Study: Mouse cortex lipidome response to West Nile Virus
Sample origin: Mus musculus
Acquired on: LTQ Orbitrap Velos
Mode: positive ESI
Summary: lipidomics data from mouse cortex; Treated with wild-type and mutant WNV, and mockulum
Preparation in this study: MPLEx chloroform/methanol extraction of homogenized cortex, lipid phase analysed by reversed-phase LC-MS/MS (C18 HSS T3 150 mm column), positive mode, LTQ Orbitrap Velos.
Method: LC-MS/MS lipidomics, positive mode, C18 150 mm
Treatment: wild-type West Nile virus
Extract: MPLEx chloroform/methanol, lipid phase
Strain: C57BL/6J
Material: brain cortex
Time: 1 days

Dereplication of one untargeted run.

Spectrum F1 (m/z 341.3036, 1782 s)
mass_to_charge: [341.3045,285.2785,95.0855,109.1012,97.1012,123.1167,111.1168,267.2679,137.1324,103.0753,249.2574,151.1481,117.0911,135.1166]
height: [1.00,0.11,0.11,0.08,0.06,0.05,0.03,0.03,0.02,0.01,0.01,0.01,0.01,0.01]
annotation: ["C21H41O3+ (precursor)","C18H37O2+","C7H11+","C8H13+","C7H13+","C9H15+","C8H15+","C18H35O+","C10H17+","C5H11O2+","C18H33+","C11H19+","C6H13O2+","C10H15+"]
Assignment: Composition C21H41O3+; not identified further. Estimated probability 1.00.

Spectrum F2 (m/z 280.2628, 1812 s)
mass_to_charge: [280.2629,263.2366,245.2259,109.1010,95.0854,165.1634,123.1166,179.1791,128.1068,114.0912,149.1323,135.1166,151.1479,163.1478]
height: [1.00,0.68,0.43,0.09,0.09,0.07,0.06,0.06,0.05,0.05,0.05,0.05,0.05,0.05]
annotation: ["C18H34NO+ (precursor)","C18H31O+","C18H29+","C8H13+","C7H11+","C12H21+","C9H15+","C13H23+","C7H14NO+","C6H12NO+","C11H17+","C10H15+","C11H19+","C12H19+"]
Assignment: Composition C18H34NO+; not identified further. Class: Fatty Acyls. Estimated probability 1.00.

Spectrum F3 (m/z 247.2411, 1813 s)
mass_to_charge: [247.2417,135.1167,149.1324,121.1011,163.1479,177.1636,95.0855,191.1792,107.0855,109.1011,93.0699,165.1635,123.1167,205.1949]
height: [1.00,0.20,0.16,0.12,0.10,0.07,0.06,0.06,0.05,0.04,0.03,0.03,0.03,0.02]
annotation: ["C18H31+ (precursor)","C10H15+","C11H17+","C9H13+","C12H19+","C13H21+","C7H11+","C14H23+","C8H11+","C8H13+","C7H9+","C12H21+","C9H15+","C15H25+"]
Assignment: Composition C18H31+; not identified further. Estimated probability 1.00.

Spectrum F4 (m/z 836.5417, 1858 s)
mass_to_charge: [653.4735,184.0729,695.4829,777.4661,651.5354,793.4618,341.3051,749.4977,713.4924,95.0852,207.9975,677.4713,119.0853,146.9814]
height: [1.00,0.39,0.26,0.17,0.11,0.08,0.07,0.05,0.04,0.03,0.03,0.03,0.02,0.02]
annotation: ["C34H70O9P+","C5H15NO4P+","C36H72O10P+","C43H70O10P+","C43H71O4+",null,"C21H41O3+",null,null,null,null,null,null,null]
Assignment: [M+H]+ of PS 40:6, C46H78NO10P. Estimated probability 0.91.

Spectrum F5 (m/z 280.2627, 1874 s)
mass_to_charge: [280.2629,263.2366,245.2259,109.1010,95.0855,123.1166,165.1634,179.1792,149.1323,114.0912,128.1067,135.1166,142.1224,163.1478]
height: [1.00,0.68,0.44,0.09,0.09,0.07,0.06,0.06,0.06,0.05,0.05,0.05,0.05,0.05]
annotation: ["C18H34NO+ (precursor)","C18H31O+","C18H29+","C8H13+","C7H11+","C9H15+","C12H21+","C13H23+","C11H17+","C6H12NO+","C7H14NO+","C10H15+","C8H16NO+","C12H19+"]
Assignment: Composition C18H34NO+; not identified further. Estimated probability 1.00.

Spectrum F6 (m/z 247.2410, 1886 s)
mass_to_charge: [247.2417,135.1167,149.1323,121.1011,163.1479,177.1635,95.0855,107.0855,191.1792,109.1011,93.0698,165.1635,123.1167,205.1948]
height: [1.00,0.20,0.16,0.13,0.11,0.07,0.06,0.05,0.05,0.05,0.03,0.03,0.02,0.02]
annotation: ["C18H31+ (precursor)","C10H15+","C11H17+","C9H13+","C12H19+","C13H21+","C7H11+","C8H11+","C14H23+","C8H13+","C7H9+","C12H21+","C9H15+","C15H25+"]
Assignment: Composition C18H31+; not identified further. Estimated probability 1.00.

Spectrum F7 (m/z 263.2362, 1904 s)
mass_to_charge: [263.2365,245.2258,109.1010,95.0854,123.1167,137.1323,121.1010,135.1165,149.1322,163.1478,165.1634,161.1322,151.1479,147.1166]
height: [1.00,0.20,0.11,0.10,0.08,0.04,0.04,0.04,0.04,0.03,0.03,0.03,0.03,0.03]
annotation: ["C18H31O+ (precursor)","C18H29+","C8H13+","C7H11+","C9H15+","C10H17+","C9H13+","C10H15+","C11H17+","C12H19+","C12H21+","C12H17+","C11H19+","C11H15+"]
Assignment: Composition C18H31O+; not identified further. Class: Fatty Acyls. Estimated probability 1.00.

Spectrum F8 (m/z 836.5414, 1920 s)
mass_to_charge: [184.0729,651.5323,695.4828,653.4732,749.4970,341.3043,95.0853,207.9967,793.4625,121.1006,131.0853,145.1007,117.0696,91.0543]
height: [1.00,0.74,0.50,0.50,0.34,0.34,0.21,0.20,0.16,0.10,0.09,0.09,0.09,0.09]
annotation: [null,null,"C36H72O10P+","C34H70O9P+",null,"C21H41O3+","C7H11+",null,null,"C9H13+","C10H11+","C11H13+","C9H9+","C7H7+"]
Assignment: Lipid: PS 40:6 (C46H78NO10P, [M+H]+).

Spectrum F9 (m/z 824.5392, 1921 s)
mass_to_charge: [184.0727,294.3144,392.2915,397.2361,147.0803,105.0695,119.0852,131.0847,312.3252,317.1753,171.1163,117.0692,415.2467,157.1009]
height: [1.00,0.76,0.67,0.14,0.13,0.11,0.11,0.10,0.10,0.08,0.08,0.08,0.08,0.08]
annotation: ["C5H15NO4P+","C20H40N+","C20H43NO4P+",null,"C10H11O+","C8H9+","C9H11+","C10H11+","C20H42NO+","C19H25O4+","C13H15+","C9H9+",null,"C12H13+"]
Assignment: Composition C45H79NO10P+; not identified further. Class: Glycerophospholipids. Estimated probability 0.92.

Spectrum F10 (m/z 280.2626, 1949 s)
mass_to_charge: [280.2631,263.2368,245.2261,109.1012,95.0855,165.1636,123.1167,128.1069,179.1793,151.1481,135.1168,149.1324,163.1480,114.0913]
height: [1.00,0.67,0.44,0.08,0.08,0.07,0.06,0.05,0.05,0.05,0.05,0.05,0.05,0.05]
annotation: ["C18H34NO+ (precursor)","C18H31O+","C18H29+","C8H13+","C7H11+","C12H21+","C9H15+","C7H14NO+","C13H23+","C11H19+","C10H15+","C11H17+","C12H19+","C6H12NO+"]
Assignment: Composition C18H34NO+; not identified further. Class: Fatty Acyls. Estimated probability 1.00.

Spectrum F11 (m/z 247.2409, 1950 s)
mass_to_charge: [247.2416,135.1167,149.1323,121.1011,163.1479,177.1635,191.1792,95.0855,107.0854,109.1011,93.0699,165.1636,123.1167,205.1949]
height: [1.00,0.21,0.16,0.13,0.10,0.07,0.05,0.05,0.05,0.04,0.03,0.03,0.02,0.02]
annotation: ["C18H31+ (precursor)","C10H15+","C11H17+","C9H13+","C12H19+","C13H21+","C14H23+","C7H11+","C8H11+","C8H13+","C7H9+","C12H21+","C9H15+","C15H25+"]
Assignment: Composition C18H31+; not identified further. Estimated probability 1.00.

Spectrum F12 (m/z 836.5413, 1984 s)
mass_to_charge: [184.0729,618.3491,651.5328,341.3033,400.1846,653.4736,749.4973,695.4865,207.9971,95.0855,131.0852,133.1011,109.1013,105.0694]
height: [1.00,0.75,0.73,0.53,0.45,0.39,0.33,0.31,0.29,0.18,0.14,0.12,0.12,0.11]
annotation: [null,null,null,"C21H41O3+",null,"C34H70O9P+",null,null,null,"C7H11+","C10H11+","C10H13+","C8H13+","C8H9+"]
Assignment: Level 3: PS 40:6 | C46H78NO10P | [M+H]+.

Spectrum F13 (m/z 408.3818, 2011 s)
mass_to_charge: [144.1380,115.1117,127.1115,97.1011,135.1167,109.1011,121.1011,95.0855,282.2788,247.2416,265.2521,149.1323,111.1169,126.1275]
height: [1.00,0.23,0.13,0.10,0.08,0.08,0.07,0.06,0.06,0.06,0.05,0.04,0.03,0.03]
annotation: ["C8H18NO+","C7H15O+","C8H15O+","C7H13+","C10H15+","C8H13+","C9H13+","C7H11+","C18H36NO+","C18H31+","C18H33O+","C11H17+",null,null]
Assignment: Composition C26H50NO2+; not identified further. Estimated probability 0.92.

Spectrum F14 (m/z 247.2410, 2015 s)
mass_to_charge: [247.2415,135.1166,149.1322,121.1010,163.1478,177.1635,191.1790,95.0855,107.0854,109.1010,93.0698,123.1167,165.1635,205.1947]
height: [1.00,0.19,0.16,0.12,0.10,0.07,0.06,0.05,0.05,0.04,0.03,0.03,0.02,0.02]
annotation: ["C18H31+ (precursor)","C10H15+","C11H17+","C9H13+","C12H19+","C13H21+","C14H23+","C7H11+","C8H11+","C8H13+","C7H9+","C9H15+","C12H21+","C15H25+"]
Assignment: Composition C18H31+; not identified further. Estimated probability 1.00.

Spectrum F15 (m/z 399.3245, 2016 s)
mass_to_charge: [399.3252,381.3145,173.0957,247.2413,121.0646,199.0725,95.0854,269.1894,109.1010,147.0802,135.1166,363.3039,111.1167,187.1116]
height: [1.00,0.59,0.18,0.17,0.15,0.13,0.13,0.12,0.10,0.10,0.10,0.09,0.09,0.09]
annotation: ["C27H43O2+ (precursor)","C27H41O+","C12H13O+","C18H31+","C8H9O+",null,"C7H11+","C19H25O+","C8H13+","C10H11O+","C10H15+","C27H39+","C8H15+","C13H15O+"]
Assignment: Ion formula probably C27H43O2+. Class: Steroids and steroid derivatives. Estimated probability 0.78.

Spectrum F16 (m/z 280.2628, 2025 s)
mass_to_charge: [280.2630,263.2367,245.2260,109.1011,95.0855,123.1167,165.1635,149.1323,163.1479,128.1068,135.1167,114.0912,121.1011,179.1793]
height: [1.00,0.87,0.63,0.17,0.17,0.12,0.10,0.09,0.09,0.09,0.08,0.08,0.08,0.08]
annotation: ["C18H34NO+ (precursor)","C18H31O+","C18H29+","C8H13+","C7H11+","C9H15+","C12H21+","C11H17+","C12H19+","C7H14NO+","C10H15+","C6H12NO+","C9H13+","C13H23+"]
Assignment: Composition C18H34NO+; not identified further. Estimated probability 1.00.

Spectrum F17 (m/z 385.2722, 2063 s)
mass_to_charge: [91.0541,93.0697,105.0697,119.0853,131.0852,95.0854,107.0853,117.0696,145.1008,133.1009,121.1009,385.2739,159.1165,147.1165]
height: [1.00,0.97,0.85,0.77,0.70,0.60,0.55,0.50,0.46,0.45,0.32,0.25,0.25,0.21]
annotation: ["C7H7+","C7H9+","C8H9+","C9H11+","C10H11+","C7H11+","C8H11+","C9H9+","C11H13+","C10H13+","C9H13+","C25H37O3+ (precursor)","C12H15+","C11H15+"]
Assignment: Composition C25H37O3+; not identified further. Estimated probability 1.00.

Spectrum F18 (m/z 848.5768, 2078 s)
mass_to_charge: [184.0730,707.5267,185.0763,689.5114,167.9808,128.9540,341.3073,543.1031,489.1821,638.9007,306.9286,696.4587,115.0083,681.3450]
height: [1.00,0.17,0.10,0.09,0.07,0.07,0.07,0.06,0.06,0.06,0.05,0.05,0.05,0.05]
annotation: ["C5H15NO4P+","C45H71O6+",null,null,null,null,null,null,null,null,null,"C38H67NO8P+",null,null]
Assignment: [M+H]+ of PC 40:7;O, C48H82NO9P. Estimated probability 0.94.

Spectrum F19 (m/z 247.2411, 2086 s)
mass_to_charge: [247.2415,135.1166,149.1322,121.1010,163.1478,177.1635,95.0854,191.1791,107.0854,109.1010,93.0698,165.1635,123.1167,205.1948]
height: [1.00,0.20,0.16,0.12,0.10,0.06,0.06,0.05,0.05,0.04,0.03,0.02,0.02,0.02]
annotation: ["C18H31+ (precursor)","C10H15+","C11H17+","C9H13+","C12H19+","C13H21+","C7H11+","C14H23+","C8H11+","C8H13+","C7H9+","C12H21+","C9H15+","C15H25+"]
Assignment: Composition C18H31+; not identified further. Estimated probability 1.00.

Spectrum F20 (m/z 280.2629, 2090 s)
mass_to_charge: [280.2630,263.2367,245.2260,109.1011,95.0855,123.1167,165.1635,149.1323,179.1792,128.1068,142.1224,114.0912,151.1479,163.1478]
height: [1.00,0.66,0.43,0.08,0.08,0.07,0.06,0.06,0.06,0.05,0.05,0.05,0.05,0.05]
annotation: ["C18H34NO+ (precursor)","C18H31O+","C18H29+","C8H13+","C7H11+","C9H15+","C12H21+","C11H17+","C13H23+","C7H14NO+","C8H16NO+","C6H12NO+","C11H19+","C12H19+"]
Assignment: Composition C18H34NO+; not identified further. Estimated probability 1.00.

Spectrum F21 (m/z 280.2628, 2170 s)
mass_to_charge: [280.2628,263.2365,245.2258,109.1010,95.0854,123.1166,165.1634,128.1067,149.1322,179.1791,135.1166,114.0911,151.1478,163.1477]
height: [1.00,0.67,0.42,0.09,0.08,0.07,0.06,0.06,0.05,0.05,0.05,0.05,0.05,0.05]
annotation: ["C18H34NO+ (precursor)","C18H31O+","C18H29+","C8H13+","C7H11+","C9H15+","C12H21+","C7H14NO+","C11H17+","C13H23+","C10H15+","C6H12NO+","C11H19+","C12H19+"]
Assignment: Composition C18H34NO+; not identified further. Class: Fatty Acyls. Estimated probability 1.00.

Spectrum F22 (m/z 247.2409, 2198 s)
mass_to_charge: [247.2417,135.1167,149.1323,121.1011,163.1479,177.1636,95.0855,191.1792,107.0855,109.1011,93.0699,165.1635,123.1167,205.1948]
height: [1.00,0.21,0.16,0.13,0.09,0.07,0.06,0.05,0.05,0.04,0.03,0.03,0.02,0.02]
annotation: ["C18H31+ (precursor)","C10H15+","C11H17+","C9H13+","C12H19+","C13H21+","C7H11+","C14H23+","C8H11+","C8H13+","C7H9+","C12H21+","C9H15+","C15H25+"]
Assignment: Composition C18H31+; not identified further. Estimated probability 1.00.

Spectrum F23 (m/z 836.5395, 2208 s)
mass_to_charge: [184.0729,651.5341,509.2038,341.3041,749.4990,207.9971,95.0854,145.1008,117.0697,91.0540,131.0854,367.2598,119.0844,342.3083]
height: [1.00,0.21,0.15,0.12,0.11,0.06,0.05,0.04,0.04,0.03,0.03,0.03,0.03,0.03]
annotation: ["C5H15NO4P+",null,null,"C21H41O3+",null,null,"C7H11+","C11H13+",null,null,null,null,null,null]
Assignment: Ion C46H79NO10P+, likely [M+H]+ of C46H78NO10P; structure open. Estimated probability 0.96.

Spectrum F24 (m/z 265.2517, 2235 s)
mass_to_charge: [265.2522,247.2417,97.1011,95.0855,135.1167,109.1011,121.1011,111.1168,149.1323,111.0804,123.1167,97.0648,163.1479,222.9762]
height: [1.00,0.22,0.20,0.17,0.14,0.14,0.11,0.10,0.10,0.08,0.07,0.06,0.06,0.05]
annotation: ["C18H33O+ (precursor)","C18H31+","C7H13+","C7H11+","C10H15+","C8H13+","C9H13+","C8H15+","C11H17+","C7H11O+","C9H15+","C6H9O+","C12H19+",null]
Assignment: Composition C18H33O+; not identified further. Estimated probability 1.00.

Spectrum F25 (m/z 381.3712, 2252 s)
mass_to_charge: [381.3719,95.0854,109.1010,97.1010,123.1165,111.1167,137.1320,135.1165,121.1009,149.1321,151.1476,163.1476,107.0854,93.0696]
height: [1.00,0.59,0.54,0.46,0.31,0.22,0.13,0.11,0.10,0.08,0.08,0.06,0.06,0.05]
annotation: ["C25H49O2+ (precursor)","C7H11+","C8H13+","C7H13+","C9H15+","C8H15+","C10H17+","C10H15+","C9H13+","C11H17+","C11H19+","C12H19+","C8H11+","C7H9+"]
Assignment: Ion C25H49O2+, likely [M+H]+ of C25H48O2; structure open. Estimated probability 0.83.

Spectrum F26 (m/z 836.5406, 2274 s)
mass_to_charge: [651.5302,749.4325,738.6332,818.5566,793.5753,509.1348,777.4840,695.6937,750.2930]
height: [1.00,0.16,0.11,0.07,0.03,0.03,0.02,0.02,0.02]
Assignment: Level 3: PS 40:6 | C46H78NO10P | [M+H]+. Sum composition; the individual chains are not resolved.

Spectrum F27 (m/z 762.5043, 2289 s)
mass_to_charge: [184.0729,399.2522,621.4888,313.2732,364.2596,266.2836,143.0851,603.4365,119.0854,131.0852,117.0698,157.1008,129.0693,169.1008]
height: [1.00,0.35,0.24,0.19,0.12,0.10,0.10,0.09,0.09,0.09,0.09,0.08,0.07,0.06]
annotation: ["C5H15NO4P+","C25H35O4+","C41H65O4+","C19H37O3+","C18H39NO4P+","C18H36N+","C11H11+","C33H64O7P+","C9H11+","C10H11+","C9H9+","C12H13+","C10H9+","C13H13+"]
Assignment: Composition C43H73NO8P+; not identified further. Estimated probability 0.96.

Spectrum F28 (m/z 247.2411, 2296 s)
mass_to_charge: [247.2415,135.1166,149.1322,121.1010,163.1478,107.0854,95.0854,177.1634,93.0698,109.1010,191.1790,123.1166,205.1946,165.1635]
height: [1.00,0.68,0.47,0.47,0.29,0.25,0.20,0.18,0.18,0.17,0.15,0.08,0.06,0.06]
annotation: ["C18H31+ (precursor)","C10H15+","C11H17+","C9H13+","C12H19+","C8H11+","C7H11+","C13H21+","C7H9+","C8H13+","C14H23+","C9H15+","C15H25+","C12H21+"]
Assignment: Composition C18H31+; not identified further. Estimated probability 1.00.

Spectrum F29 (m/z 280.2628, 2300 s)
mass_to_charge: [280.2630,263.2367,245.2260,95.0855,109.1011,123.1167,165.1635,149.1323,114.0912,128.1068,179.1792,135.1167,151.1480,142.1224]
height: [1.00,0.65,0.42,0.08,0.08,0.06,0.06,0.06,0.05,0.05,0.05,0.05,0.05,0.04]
annotation: ["C18H34NO+ (precursor)","C18H31O+","C18H29+","C7H11+","C8H13+","C9H15+","C12H21+","C11H17+","C6H12NO+","C7H14NO+","C13H23+","C10H15+","C11H19+","C8H16NO+"]
Assignment: Composition C18H34NO+; not identified further. Estimated probability 1.00.

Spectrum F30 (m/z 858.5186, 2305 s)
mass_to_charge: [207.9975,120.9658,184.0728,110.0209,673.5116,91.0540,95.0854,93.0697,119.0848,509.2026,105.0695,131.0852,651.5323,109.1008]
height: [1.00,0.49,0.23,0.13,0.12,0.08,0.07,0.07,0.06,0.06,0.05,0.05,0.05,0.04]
annotation: ["C3H8NNaO6P+",null,null,"C3H5NNaO2+",null,"C7H7+","C7H11+","C7H9+","C9H11+",null,"C8H9+","C10H11+",null,null]
Assignment: Ion C46H78NNaO10P+, likely [M+Na]+ of C46H78NO10P; structure open. Class: Glycerophospholipids. Estimated probability 0.95.

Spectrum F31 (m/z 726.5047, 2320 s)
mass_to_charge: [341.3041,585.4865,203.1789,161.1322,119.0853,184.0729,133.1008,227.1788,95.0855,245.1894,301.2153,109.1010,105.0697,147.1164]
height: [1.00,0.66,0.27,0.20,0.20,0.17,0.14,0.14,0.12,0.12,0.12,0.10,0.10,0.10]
annotation: ["C21H41O3+","C38H65O4+","C15H23+","C12H17+","C9H11+","C5H15NO4P+","C10H13+","C17H23+","C7H11+","C17H25O+","C20H29O2+","C8H13+","C8H9+","C11H15+"]
Assignment: Composition C40H73NO8P+; not identified further. Class: Glycerophospholipids. Estimated probability 1.00.

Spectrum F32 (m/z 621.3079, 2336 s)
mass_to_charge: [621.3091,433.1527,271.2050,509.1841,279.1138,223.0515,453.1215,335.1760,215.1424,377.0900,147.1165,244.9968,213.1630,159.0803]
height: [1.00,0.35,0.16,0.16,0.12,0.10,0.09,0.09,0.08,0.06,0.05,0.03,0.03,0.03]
annotation: ["C33H51O7P2+ (precursor)","C19H31O7P2+","C19H27O+","C25H35O7P2+","C15H20O3P+","C11H12O3P+","C21H27O7P2+","C19H28O3P+","C15H19O+","C15H23O7P2+","C11H15+","C5H11O7P2+","C16H21+","C11H11O+"]
Assignment: Ion C33H51O7P2+, likely [M+H]+ of C33H50O7P2; structure open. Class: Benzene and substituted derivatives. Estimated probability 0.96.
Structure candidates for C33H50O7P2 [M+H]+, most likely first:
30% CC(C)(C)c1ccc(OP2OCC3(CO2)COP(=O)(Oc2ccc(C(C)(C)C)cc2C(C)(C)C)OC3)c(C(C)(C)C)c1
4% CC(C)(C)c1ccc(OP2(=O)OCC3(CO2)COP(=O)(c2ccc(C(C)(C)C)cc2C(C)(C)C)OC3)c(C(C)(C)C)c1 (in silico)
66% other

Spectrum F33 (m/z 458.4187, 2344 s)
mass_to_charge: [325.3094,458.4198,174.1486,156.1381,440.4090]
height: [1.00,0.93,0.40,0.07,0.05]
annotation: ["C21H41O2+","C27H56NO4+ (precursor)","C9H20NO2+","C9H18NO+","C27H54NO3+"]
Assignment: Ion C27H56NO4+, likely [M+H]+ of C27H55NO4; structure open. Estimated probability 0.94.
Structure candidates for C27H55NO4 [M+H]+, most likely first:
10% CCCCCCCCCCCCCCCCCC(=O)OC(C)CN(CC(C)O)CC(C)O (in silico)
90% other
